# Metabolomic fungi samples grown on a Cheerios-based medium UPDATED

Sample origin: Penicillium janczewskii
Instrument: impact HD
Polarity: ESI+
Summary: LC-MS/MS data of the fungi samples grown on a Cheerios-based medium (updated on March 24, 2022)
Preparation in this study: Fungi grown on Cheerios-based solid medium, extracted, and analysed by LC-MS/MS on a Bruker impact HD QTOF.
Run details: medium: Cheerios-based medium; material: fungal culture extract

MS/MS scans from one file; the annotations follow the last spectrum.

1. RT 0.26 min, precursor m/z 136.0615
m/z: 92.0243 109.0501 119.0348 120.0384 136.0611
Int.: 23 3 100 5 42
label: [C4H2N3+ (loss of CH4N2)] [C4H5N4+ (loss of HCN)] [C5H3N4+ (loss of NH3)] - [C5H6N5+ precursor]
2. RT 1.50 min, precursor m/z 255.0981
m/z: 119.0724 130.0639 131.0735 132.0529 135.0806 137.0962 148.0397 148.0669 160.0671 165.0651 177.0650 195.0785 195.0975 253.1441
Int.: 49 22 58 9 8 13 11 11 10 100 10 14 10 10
label: [C8H9N+•] [C9H8N+ (loss of C2H7NO5)] [C9H9N+•] - [C9H11O+ (loss of C2H4N2O4)] [C9H13O+ (loss of C2H2N2O4)] [C8H6NO2+ (loss of C3H9NO3)] - - [C8H9N2O2+ (loss of C3H6O3)] [C9H9N2O2+ (loss of C2H6O3)] - - -
3. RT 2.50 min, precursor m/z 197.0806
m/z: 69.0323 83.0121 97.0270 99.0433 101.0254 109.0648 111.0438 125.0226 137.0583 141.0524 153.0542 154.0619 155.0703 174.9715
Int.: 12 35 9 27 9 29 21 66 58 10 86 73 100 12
label: - [C4H3O2+ (loss of C6H10O2)] - [C5H7O2+ (loss of C5H6O2)] - [C7H9O+ (loss of C3H4O3)] [C6H7O2+ (loss of C4H6O2)] [C6H5O3+ (loss of C4H8O)] - - [C8H9O3+ (loss of C2H4O)] [C8H10O3+•] [C8H11O3+ (loss of C2H2O)] -
4. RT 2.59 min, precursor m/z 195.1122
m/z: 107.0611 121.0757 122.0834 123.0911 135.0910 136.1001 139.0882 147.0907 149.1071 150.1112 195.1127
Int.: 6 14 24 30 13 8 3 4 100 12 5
label: [C6H7N2+ (loss of C4H8O2)] [C7H9N2+ (loss of C3H6O2)] [C7H10N2+•] [C7H11N2+ (loss of C3H4O2)] [C8H11N2+ (loss of C2H4O2)] - - - [C9H13N2+ (loss of CH2O2)] - [C10H15N2O2+ precursor]
5. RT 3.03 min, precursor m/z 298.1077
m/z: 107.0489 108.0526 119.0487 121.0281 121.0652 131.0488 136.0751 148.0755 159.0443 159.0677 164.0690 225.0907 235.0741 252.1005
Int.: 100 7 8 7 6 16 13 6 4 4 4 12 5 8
label: [C7H7O+ (loss of C10H9NO3)] - [C8H7O+ (loss of C9H9NO3)] [C7H5O2+ (loss of C10H11NO2)] [C8H9O+ (loss of C9H7NO3)] [C9H7O+ (loss of C8H9NO3)] [C8H10NO+ (loss of C9H6O3)] [C9H10NO+ (loss of C8H6O3)] [C10H7O2+ (loss of C7H9NO2)] - - [C15H13O2+ (loss of C2H3NO2)] [C16H11O2+ (loss of CH5NO2)] [C16H14NO2+ (loss of CH2O2)]
6. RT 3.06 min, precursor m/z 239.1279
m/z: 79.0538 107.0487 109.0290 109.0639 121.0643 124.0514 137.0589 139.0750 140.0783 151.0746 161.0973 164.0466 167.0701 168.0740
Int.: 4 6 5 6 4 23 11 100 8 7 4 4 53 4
label: - [C7H7O+ (loss of C6H12O3)] [C6H5O2+ (loss of C7H14O2)] [C7H9O+ (loss of C6H10O3)] - [C7H8O2+•] [C8H9O2+ (loss of C5H10O2)] [C8H11O2+ (loss of C5H8O2)] - [C9H11O2+ (loss of C4H8O2)] - - [C9H11O3+ (loss of C4H8O)] -
7. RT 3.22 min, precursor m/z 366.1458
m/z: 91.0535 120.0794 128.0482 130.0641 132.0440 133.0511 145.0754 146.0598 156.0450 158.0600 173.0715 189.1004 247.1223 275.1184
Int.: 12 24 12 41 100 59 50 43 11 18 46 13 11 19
label: [C7H7+] - - [C9H8N+] [C8H6NO+] [C8H7NO+•] [C9H9N2+] [C9H8NO+] [C10H6NO+] [C10H8NO+] [C10H9N2O+ (loss of C10H11NO3)] - [C17H15N2+ (loss of C3H5NO4)] [C18H15N2O+ (loss of C2H5NO3)]
8. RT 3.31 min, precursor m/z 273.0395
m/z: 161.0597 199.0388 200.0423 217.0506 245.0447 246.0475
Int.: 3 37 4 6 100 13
label: - [C12H7O3+ (loss of C2H2O3)] - - [C13H9O5+ (loss of CO)] -
9. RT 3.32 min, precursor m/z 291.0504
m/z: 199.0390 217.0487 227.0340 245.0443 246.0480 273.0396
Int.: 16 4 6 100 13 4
label: [C12H7O3+ (loss of C2H4O4)] [C12H9O4+ (loss of C2H2O3)] [C13H7O4+ (loss of CH2O2 + H2O)] [C13H9O5+ (loss of CH2O2)] - [C14H9O6+ (loss of H2O)]
10. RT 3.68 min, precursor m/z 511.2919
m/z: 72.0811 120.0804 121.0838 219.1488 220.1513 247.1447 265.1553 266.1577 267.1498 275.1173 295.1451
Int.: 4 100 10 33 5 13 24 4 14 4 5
label: [C4H10N+] [C8H10N+] - [C13H19N2O+] - [C14H19N2O2+] [C14H21N2O3+] - [C17H19N2O+] [C18H15N2O+] -
11. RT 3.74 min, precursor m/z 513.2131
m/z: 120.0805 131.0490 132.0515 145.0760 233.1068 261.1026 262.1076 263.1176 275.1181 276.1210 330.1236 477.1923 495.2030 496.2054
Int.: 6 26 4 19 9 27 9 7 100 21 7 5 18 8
label: [C8H10N+] [C9H7O+] - [C9H9N2+] [C16H13N2+] [C17H13N2O+] - [C17H15N2O+] [C18H15N2O+] - [C20H16N3O2+ (loss of C9H13NO3)] [C29H25N4O3+ (loss of 2 H2O)] [C29H27N4O4+ (loss of H2O)] -
12. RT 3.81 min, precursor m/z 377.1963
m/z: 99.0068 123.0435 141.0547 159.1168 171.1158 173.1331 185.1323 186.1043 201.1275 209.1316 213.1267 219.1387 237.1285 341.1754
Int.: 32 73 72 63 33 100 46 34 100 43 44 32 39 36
label: [C4H3O3+] - [C7H9O3+] [C12H15+] [C13H15+] [C13H17+] [C14H17+ (loss of C7H12O6)] [C13H14O+•] [C14H17O+ (loss of C7H12O5)] [C16H17+ (loss of C5H12O6)] [C15H17O+ (loss of C6H12O5)] - - [C21H25O4+ (loss of 2 H2O)]
13. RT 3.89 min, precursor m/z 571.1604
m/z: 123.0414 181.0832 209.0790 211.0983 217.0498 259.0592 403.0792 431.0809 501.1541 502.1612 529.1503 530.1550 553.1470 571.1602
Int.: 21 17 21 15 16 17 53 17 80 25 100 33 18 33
label: - - - - - - - - - - [C21H19F2N10O5+ (loss of C2H2O)] - [C23H19F2N10O5+ (loss of H2O)] [C23H21F2N10O6+ precursor]
14. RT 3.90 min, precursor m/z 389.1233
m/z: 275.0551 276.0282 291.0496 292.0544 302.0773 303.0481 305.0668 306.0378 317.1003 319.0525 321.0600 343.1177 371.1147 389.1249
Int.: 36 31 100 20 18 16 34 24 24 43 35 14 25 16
label: [C14H11O6+ (loss of C6H10O2)] - [C14H11O7+ (loss of C6H10O)] - [C16H14O6+•] [C15H11O7+ (loss of C5H10O)] - [C14H10O8+•] [C17H17O6+ (loss of C3H4O2)] - [C15H13O8+ (loss of C5H8)] [C19H19O6+ (loss of CH2O2)] - [C20H21O8+ precursor]
15. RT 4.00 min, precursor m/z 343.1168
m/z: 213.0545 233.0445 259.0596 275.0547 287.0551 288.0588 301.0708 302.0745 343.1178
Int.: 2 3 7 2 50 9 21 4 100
label: [C13H9O3+ (loss of C6H10O3)] [C12H9O5+ (loss of C7H10O)] [C14H11O5+ (loss of C5H8O)] - [C15H11O6+ (loss of C4H8)] - [C16H13O6+ (loss of C3H6)] - [C19H19O6+ precursor]
16. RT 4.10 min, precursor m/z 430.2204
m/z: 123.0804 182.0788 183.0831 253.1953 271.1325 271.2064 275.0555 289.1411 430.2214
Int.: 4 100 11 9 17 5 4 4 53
label: [C8H11O+] [C7H13NNaO3+] - [C19H25+ (loss of C3H8NNaO6)] [C17H19O3+ (loss of C5H14NNaO3)] - - [C15H22NaO4+ (loss of C7H11NO2)] [C22H33NNaO6+ precursor]
17. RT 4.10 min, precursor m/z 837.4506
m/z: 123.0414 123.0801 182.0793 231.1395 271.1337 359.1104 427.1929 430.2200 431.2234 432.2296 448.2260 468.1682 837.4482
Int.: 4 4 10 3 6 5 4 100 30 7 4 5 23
label: - [C8H11O+] [C7H13NNaO3+] - - - - - - - - - [C44H66N2NaO12+ precursor]
18. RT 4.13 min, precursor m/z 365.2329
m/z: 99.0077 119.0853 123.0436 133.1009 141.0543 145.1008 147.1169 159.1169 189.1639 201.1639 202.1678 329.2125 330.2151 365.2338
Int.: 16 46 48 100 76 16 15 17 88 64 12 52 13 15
label: [C4H3O3+] [C9H11+] - [C10H13+] [C7H9O3+] [C11H13+] [C11H15+] [C12H15+] [C14H21+ (loss of C7H12O5)] [C15H21+ (loss of C6H12O5)] - - - [C21H33O5+ precursor]
19. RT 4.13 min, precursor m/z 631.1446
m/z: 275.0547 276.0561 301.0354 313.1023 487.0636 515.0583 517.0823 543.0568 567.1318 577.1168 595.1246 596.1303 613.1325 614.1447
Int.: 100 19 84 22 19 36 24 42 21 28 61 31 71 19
label: [C14H11O6+] - - - [C26H15O10+ (loss of C7H12O3)] [C27H15O11+ (loss of C6H12O2)] - [C28H15O12+ (loss of C5H12O)] - - [C33H23O11+ (loss of 2 H2O)] [C33H24O11+•] [C33H25O12+ (loss of H2O)] -
20. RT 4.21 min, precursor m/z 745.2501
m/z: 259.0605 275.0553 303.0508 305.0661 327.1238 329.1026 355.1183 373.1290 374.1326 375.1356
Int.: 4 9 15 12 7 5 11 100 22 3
label: - [C14H11O6+] [C15H11O7+] [C15H13O7+] - [C18H17O6+] [C20H19O6+] [C20H21O7+] - -

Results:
1 (136.0615): Neutral formula C5H5N5 ([M+H]+); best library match Adenine, SMILES Nc1ncnc2[nH]cnc12.
2 (255.0981): Composition C11H15N2O5+; not identified further. Class: Benzene and substituted derivatives. Confidence 1.00.
3 (197.0806): C10H13O4+; most likely C10H12O4 as [M+H]+. No structure assigned. Confidence 0.99.
Chance of each structure for C10H12O4 [M+H]+: CC(=O)C(C)c1cc(O)c(C)c(=O)o1 (in silico): 12%; other: 88%
4 (195.1122): C10H15N2O2+; most likely C10H14N2O2 as [M+H]+. No structure assigned. Confidence 0.96.
Chance of each structure for C10H14N2O2 [M+H]+: 4-(5,6-dimethylpyrazin-2-yl)butanoic acid, Cc1ncc(CCCC(=O)O)nc1C: 10%; Cc1cnc(C)c(CCCC(=O)O)n1 (in silico): 7%; Cc1cnc(CCCC(=O)O)c(C)n1 (in silico): 4%; other: 79%
5 (298.1077): Composition C17H16NO4+; not identified further.
6 (239.1279): C13H19O4+; most likely C13H18O4 as [M+H]+. No structure assigned.
Chance of each structure for C13H18O4 [M+H]+: COc1cc2c(cc1OC)OC(C(C)(C)O)C2 (in silico): 12%; other: 88%
7 (366.1458): C20H20N3O4+; most likely C20H19N3O4 as [M+H]+. No structure assigned. Confidence 0.96.
Chance of each structure for C20H19N3O4 [M+H]+: Raistrickindole A, O=C1C(Cc2ccccc2)N=C(O)C2CC3(O)c4ccccc4NC3ON12: 35%; 2R, 3R-dioxeto-Cyclo-(L-Trp-Phe), O=C1NC(CC23OOC2Nc2ccccc23)C(=O)NC1Cc1ccccc1: 9%; other: 56%
8 (273.0395): Ion formula probably C14H9O6+.
9 (291.0504): Composition C14H11O7+; not identified further.
10 (511.2919): C28H39N4O5+; most likely C28H38N4O5 as [M+H]+. No structure assigned. Confidence 0.99.
Chance of each structure for C28H38N4O5 [M+H]+: CC(C)C(N)C(=O)NC(Cc1ccccc1)C(=O)NC(Cc1ccccc1)C(=O)NC(C(=O)O)C(C)C (in silico): 20%; Bilaid A, CC(C)C(NC(=O)C(N)Cc1ccccc1)C(=O)NC(C(=O)NC(Cc1ccccc1)C(=O)O)C(C)C: 5%; other: 75%
11 (513.2131): C29H29N4O5+; most likely C29H28N4O5 as [M+H]+. No structure assigned. Confidence 0.99.
12 (377.1963): [M+H]+, C21H28O6, CC1CC2=C(CC3C(C)(CCC4(O)C(C)(C)C5OC5C(=O)C34C)O2)C(=O)O1, 8-hydroxy-2,7,7,11,15-pentamethyl-5,12,16-trioxapentacyclo[9.8.0.0,.0,.0,]nonadec-13(18)-ene-3,17-dione [level 2]
13 (571.1604): Best formula C23H20F2N10O6 as [M+H]+; not identified further.
14 (389.1233): C20H21O8+; most likely C20H20O8 as [M+H]+. No structure assigned. Confidence 0.95.
Chance of each structure for C20H20O8 [M+H]+: peniciherqueinone, COc1c(O)c2c3c(c1O)C(=O)C1(O)C(=C3C(C)=C(O)C2=O)OC(C)C1(C)C: 30%; COc1c(O)c2c3c(c1O)C(=O)C1(O)OC(C)C(C)(C)C1=C3C(C)=C(O)C2=O: 8%; other: 62%
15 (343.1168): C19H19O6+; most likely C19H18O6 as [M+H]+. No structure assigned.
Chance of each structure for C19H18O6 [M+H]+: C=CC(C)(C)c1c(O)c2c3c(c(O)cc(C)c3c1O)C(O)=C(O)C2=O: 19%; 1,4,6-Trihydroxy-5-methoxy-7-prenylxanthone, COc1c(O)c(CC=C(C)C)cc2c(=O)c3c(O)ccc(O)c3oc12: 7%; Umbilicaxanthone A, COc1cc(CC=C(C)C)c(O)c2c(=O)c3cc(O)cc(O)c3oc12: 7%; other: 67%
16 (430.2204): [M+Na]+ of C22H33NO6: Berkedrimane B, CC(=O)NC(C(=O)OC1CCC(C)(C)C2CC=C3C(=O)OCC3(O)C12C)C(C)C, or an isomer much like it.
17 (837.4506): [2M+Na]+ of C22H33NO6: Berkedrimane B, CC(=O)NC(C(=O)OC1CCC(C)(C)C2CC=C3C(=O)OCC3(O)C12C)C(C)C, or an isomer much like it. This ion alone may not settle the call. Confidence 0.91.
18 (365.2329): C21H33O5+; most likely C21H32O5 as [M+H]+. No structure assigned.
Chance of each structure for C21H32O5 [M+H]+: Talarolutin B, CC1CC(=O)C2=C(O1)OC1(C)CCC3C(C)(C)C(O)CC(O)C3(C)C1C2: 45%; CC1CC(=O)C2=C(O1)OC1(C)C(O)CC3C(C)(C)C(O)CCC3(C)C1C2: 20%; other: 35%
19 (631.1446): C33H27O13+; most likely C33H26O13 as [M+H]+. No structure assigned.
20 (745.2501): Composition C40H41O14+; not identified further.
